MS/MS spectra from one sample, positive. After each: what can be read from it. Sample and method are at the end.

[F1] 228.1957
m/z=175.1483, I=999 C13H19+ loss of 2 H2O + NH3; m/z=193.1588, I=600 C13H21O+ loss of H2O + NH3; m/z=228.1960, I=594 C13H26NO2+ (precursor); m/z=210.1854, I=552 C13H24NO+ loss of H2O; m/z=109.1012, I=473 C8H13+ loss of C5H13NO2; m/z=95.0854, I=459 C7H11+ loss of C6H15NO2;
m/z=211.1695, I=297 C13H23O2+ loss of NH3; m/z=97.1010, I=179 C7H13+ loss of C6H13NO2; m/z=133.1013, I=163 C10H13+ loss of C3H13NO2; m/z=151.1483, I=150 C11H19+ loss of C2H7NO2; m/z=119.0855, I=115 C9H11+ loss of C4H15NO2; m/z=147.1171, I=109 C11H15+ loss of C2H11NO2;
m/z=137.0963, I=103; m/z=111.0804, I=79 C7H11O+ loss of C6H15NO; m/z=149.1327, I=76 C11H17+ loss of C2H9NO2; m/z=123.1169, I=75 C9H15+ loss of C4H11NO2; m/z=135.1169, I=64 C10H15+ loss of C3H11NO2; m/z=151.1119, I=64 C10H15O+ loss of C3H11NO
-> The ion is C13H26NO2+. Class: Fatty Acyls. Observed at 10.3 min.

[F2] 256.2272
m/z=256.2271, I=999 C15H30NO2+ (precursor); m/z=238.2167, I=547 C15H28NO+ loss of H2O; m/z=143.1431, I=400 C9H19O+ loss of C6H11NO; m/z=203.1795, I=112 C15H23+ loss of 2 H2O + NH3; m/z=97.1010, I=89 C7H13+ loss of C8H17NO2; m/z=98.9752, I=86;
m/z=221.1896, I=80 C15H25O+ loss of H2O + NH3; m/z=109.1012, I=67 C8H13+ loss of C7H17NO2; m/z=121.1010, I=55 C9H13+ loss of C6H17NO2; m/z=95.0853, I=51 C7H11+ loss of C8H19NO2; m/z=123.1170, I=45 C9H15+ loss of C6H15NO2; m/z=141.1276, I=41 C9H17O+ loss of C6H13NO;
m/z=214.9529, I=40; m/z=111.1167, I=39 C8H15+ loss of C7H15NO2; m/z=139.1114, I=36 C9H15O+ loss of C6H15NO; m/z=169.1221, I=36 C10H17O2+ loss of C5H13N; m/z=147.1172, I=34; m/z=165.1281, I=32
-> The ion is C15H30NO2+. Observed at 10.2 min.

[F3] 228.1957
m/z=175.1481, I=999 C13H19+ loss of 2 H2O + NH3; m/z=210.1852, I=816 C13H24NO+ loss of H2O; m/z=228.1956, I=764 C13H26NO2+ (precursor); m/z=193.1586, I=565 C13H21O+ loss of H2O + NH3; m/z=109.1010, I=462 C8H13+ loss of C5H13NO2; m/z=95.0852, I=437 C7H11+ loss of C6H15NO2;
m/z=211.1694, I=261 C13H23O2+ loss of NH3; m/z=97.1009, I=208 C7H13+ loss of C6H13NO2; m/z=119.0854, I=154 C9H11+ loss of C4H15NO2; m/z=133.1011, I=150 C10H13+ loss of C3H13NO2; m/z=151.1481, I=132 C11H19+ loss of C2H7NO2; m/z=137.0960, I=101;
m/z=147.1166, I=98 C11H15+ loss of C2H11NO2; m/z=123.1168, I=80 C9H15+ loss of C4H11NO2; m/z=111.0801, I=71 C7H11O+ loss of C6H15NO; m/z=149.1326, I=70 C11H17+ loss of C2H9NO2; m/z=151.1117, I=59 C10H15O+ loss of C3H11NO; m/z=97.0646, I=56 C6H9O+ loss of C7H17NO
-> The ion is C13H26NO2+. Class: Fatty Acyls. Observed at 10.4 min.

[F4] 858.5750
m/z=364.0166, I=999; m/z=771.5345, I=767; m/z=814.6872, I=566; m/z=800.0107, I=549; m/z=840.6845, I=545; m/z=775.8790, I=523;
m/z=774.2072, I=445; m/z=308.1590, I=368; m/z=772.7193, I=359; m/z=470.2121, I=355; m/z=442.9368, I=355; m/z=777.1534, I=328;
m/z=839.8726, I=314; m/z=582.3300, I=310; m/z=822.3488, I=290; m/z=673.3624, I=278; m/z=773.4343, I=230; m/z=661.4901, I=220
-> Unknown. Observed at 11.0 min.

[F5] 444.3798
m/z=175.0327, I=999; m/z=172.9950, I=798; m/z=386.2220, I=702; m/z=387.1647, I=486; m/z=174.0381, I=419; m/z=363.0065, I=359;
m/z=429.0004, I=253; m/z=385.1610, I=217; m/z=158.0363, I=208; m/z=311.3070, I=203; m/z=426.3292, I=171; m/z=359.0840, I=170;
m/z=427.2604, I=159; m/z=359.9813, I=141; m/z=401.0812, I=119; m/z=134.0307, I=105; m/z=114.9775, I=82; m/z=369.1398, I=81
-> Not annotated. Observed at 10.1 min.

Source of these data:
Source: Homo sapiens
Instrument: LTQ Orbitrap Velos
Sample metadata: treatment: mock infection; strain: Huh7 cell line; time: 24 h post infection; material: cultured cells (lipid extract); method: positive ion mode lipidomics, LC-MS/MS
Dataset: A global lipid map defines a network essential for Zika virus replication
Tags: lipidomics, Zika virus
MassIVE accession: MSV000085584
